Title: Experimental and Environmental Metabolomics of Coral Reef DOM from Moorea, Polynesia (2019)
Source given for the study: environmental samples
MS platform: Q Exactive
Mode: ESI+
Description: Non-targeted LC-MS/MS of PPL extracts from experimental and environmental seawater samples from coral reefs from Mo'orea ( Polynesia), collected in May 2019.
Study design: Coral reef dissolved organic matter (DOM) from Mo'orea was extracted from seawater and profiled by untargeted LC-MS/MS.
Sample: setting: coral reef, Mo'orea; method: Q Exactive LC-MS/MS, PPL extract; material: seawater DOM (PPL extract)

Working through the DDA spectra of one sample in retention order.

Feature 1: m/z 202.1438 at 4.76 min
MAJOR (> 30 %): m/z 167.1067 [C10H15O2+ loss of H2O + NH3] / 149.0962 / 107.0855 [C8H11+ loss of C2H9NO3]
MODERATE (10–30 %): m/z 185.1172 [C10H17O3+ loss of NH3] / 121.1012
MINOR (≤ 10 %): m/z 139.1117 [C9H15O+ loss of CH5NO2] / 109.0648 [C7H9O+ loss of C3H11NO2]
ID: Ion C10H20NO3+, likely [M+NH4]+ of C10H16O3; structure open. Likely class: Lactones. (p = 0.99).
Candidates for C10H16O3 [M+NH4]+, with the chance of each: CC(=O)CCCCC1CCC(=O)O1 (in silico), p=17%; CC(=O)CCC1CC(=O)OC1(C)C, p=3%; 6,6-dimethyl-5-(2-oxopropyl)oxan-2-one, CC(=O)CC1CCC(=O)OC1(C)C, p=3%; not listed, p=77%

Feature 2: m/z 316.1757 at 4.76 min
MAJOR (> 30 %): m/z 281.1385 [C15H21O5+ loss of H2O + NH3] / 263.1280 [C15H19O4+ loss of 2 H2O + NH3] / 195.1016 [C11H15O3+] / 181.0859 [C10H13O3+] / 99.0441 [C5H7O2+]
MODERATE (10–30 %): m/z 299.1525 / 245.1173 [C15H17O3+ loss of H9NO3] / 223.0967 [C12H15O4+ loss of C3H11NO2] / 221.1173 [C13H17O3+ loss of C2H9NO3] / 203.1066 [C13H15O2+] / 199.0963 [C10H15O4+] / 183.1015 [C10H15O3+] / 165.0910 [C10H13O2+] / 153.0910 [C9H13O2+] / 135.0804 / 125.0597 [C7H9O2+] / 109.0648 [C7H9O+] / 95.0491 [C6H7O+]
MINOR (≤ 10 %): m/z 235.1331 [C14H19O3+ loss of CH7NO3] / 217.1224 [C14H17O2+ loss of CH9NO4] / 163.0753 [C10H11O2+] / 123.0804
ID: Ion C15H26NO6+, likely [M+NH4]+ of C15H22O6; structure open. (p = 0.98)

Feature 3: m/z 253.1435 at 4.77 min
MAJOR (> 30 %): m/z 253.1433 [C14H21O4+ (precursor)] / 235.1330 [C14H19O3+ loss of H2O] / 217.1225 [C14H17O2+ loss of 2 H2O] / 193.1223 [C12H17O2+ loss of C2H4O2] / 189.1274 [C13H17O+ loss of CH2O2 + H2O] / 177.0910 [C11H13O2+ loss of C3H8O2] / 175.1118 [C12H15O+ loss of C2H6O3] / 171.1015 [C9H15O3+ loss of C5H6O] / 153.0911 [C9H13O2+] / 135.0804 / 123.0804 / 109.1012 [C8H13+] / 109.0648 [C7H9O+] / 107.0855 [C8H11+] / 99.0441 [C5H7O2+] / 95.0492 [C6H7O+]
MODERATE (10–30 %): m/z 199.1118 [C14H15O+ loss of 3 H2O] / 195.1016 [C11H15O3+ loss of C3H6O] / 159.0805 [C11H11O+ loss of C3H10O3] / 157.1013 [C12H13+ loss of C2H8O4] / 149.0962 / 125.0598 [C7H9O2+]
ID: The ion is C14H21O4+. (p = 1.00)

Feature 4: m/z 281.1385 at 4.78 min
MAJOR (> 30 %): m/z 281.1385 [C15H21O5+ (precursor)] / 263.1281 [C15H19O4+ loss of H2O] / 245.1174 [C15H17O3+ loss of 2 H2O] / 203.1066 [C13H15O2+ loss of C2H6O3] / 109.0648 [C7H9O+] / 99.0441 [C5H7O2+]
MODERATE (10–30 %): m/z 223.0968 [C12H15O4+ loss of C3H6O] / 221.1173 [C13H17O3+ loss of C2H4O2] / 217.1225 [C14H17O2+ loss of CH2O2 + H2O] / 205.0860 [C12H13O3+ loss of C3H8O2] / 175.1118 [C12H15O+] / 165.0911 [C10H13O2+] / 163.0754 [C10H11O2+] / 161.0962 [C11H13O+] / 157.1013 [C12H13+] / 153.0911 [C9H13O2+] / 151.0755 [C9H11O2+] / 137.0598 [C8H9O2+] / 135.0804 / 125.0597 [C7H9O2+] / 123.0804 / 95.0492 [C6H7O+]
ID: The ion is C15H21O5+. (p = 1.00)

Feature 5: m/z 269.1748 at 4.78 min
MAJOR (> 30 %): m/z 251.1642 [C15H23O3+ loss of H2O] / 233.1535 [C15H21O2+ loss of 2 H2O] / 215.1430 [C15H19O+ loss of 3 H2O] / 191.1430 [C13H19O+ loss of C2H6O3] / 175.1117 [C12H15O+ loss of C3H10O3] / 173.1324 [C13H17+ loss of C2H8O4] / 141.0909 [C8H13O2+] / 123.0804 / 109.0648 [C7H9O+] / 99.0440 [C5H7O2+] / 95.0855 [C7H11+] / 81.0700 [C6H9+]
MODERATE (10–30 %): m/z 251.1278 / 233.1182 / 197.1324 [C15H17+ loss of H8O4] / 173.0962 [C12H13O+ loss of C3H12O3] / 151.1117 [C10H15O+] / 145.1011 / 135.0804 / 133.1011 / 105.0698 [C8H9+] / 93.0699 [C7H9+]
ID: The ion is C15H25O4+. (p = 1.00)

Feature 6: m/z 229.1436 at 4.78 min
MAJOR (> 30 %): m/z 211.1328 [C12H19O3+ loss of H2O] / 199.1328 [C11H19O3+ loss of CH2O] / 193.1223 [C12H17O2+ loss of 2 H2O] / 181.1222 [C11H17O2+ loss of CH4O2] / 175.1117 [C12H15O+ loss of 3 H2O] / 133.1011 / 121.1011 / 113.0596 [C6H9O2+] / 101.0597 [C5H9O2+] / 99.0440 [C5H7O2+] / 85.0649 [C5H9O+]
MODERATE (10–30 %): m/z 229.1429 [C12H21O4+ (precursor)] / 163.1117 [C11H15O+ loss of CH6O3] / 157.1012 [C12H13+ loss of H8O4] / 153.1274 [C10H17O+ loss of C2H4O3] / 151.1117 [C10H15O+ loss of C2H6O3] / 147.1168 [C11H15+ loss of CH6O4] / 139.1117 [C9H15O+ loss of C3H6O3] / 129.0546 [C6H9O3+] / 119.0855 [C9H11+] / 105.0698 [C8H9+] / 81.0700 [C6H9+]
ID: Ion C12H21O4+, likely [M+H]+ of C12H20O4; structure open. (p = 0.94)

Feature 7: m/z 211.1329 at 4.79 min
MAJOR (> 30 %): m/z 193.1223 [C12H17O2+ loss of H2O] / 175.1117 [C12H15O+ loss of 2 H2O] / 151.1117 [C10H15O+ loss of C2H4O2] / 147.1168 [C11H15+ loss of CH2O2 + H2O] / 135.0804 / 133.1012 / 109.0648 [C7H9O+] / 99.0440 [C5H7O2+] / 95.0855 [C7H11+] / 93.0699 [C7H9+]
MODERATE (10–30 %): m/z 211.1327 [C12H19O3+ (precursor)] / 193.0861 / 165.0911 [C10H13O2+ loss of C2H6O] / 153.0910 [C9H13O2+ loss of C3H6O] / 151.0754 [C9H11O2+ loss of C3H8O] / 147.0804 [C10H11O+ loss of C2H8O2] / 123.0804 / 119.0855 [C9H11+ loss of C3H8O3] / 107.0855 [C8H11+] / 105.0699 [C8H9+] / 95.0492 [C6H7O+] / 85.0649 [C5H9O+]
ID: The ion is C12H19O3+. (p = 1.00) Co-elutes with 6, which gives this ion as a fragment: possibly formed in the source.

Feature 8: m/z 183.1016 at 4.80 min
MAJOR (> 30 %): m/z 183.1016 [C10H15O3+ (precursor)] / 165.0910 [C10H13O2+ loss of H2O] / 147.0804 [C10H11O+ loss of 2 H2O] / 137.0961 [C9H13O+ loss of CH2O2] / 125.0597 [C7H9O2+ loss of C3H6O] / 123.0804 / 119.0855 [C9H11+ loss of CH2O2 + H2O] / 105.0699 [C8H9+ loss of C2H6O3] / 99.0440 [C5H7O2+ loss of C5H8O] / 97.0648 [C6H9O+ loss of C4H6O2] / 95.0855 [C7H11+ loss of C3H4O3] / 93.0699 [C7H9+ loss of C3H6O3]
MODERATE (10–30 %): m/z 155.1066 [C9H15O2+ loss of CO] / 151.0754 [C9H11O2+ loss of CH4O] / 141.0909 [C8H13O2+ loss of C2H2O] / 127.0753 [C7H11O2+ loss of C3H4O] / 109.1012 [C8H13+ loss of C2H2O3] / 109.0648 [C7H9O+ loss of C3H6O2] / 95.0491 [C6H7O+ loss of C4H8O2] / 81.0700 [C6H9+]
MINOR (≤ 10 %): m/z 91.0542 [C7H7+ loss of C3H8O3] / 79.0544 [C6H7+]
ID: The ion is C10H15O3+. (p = 1.00)
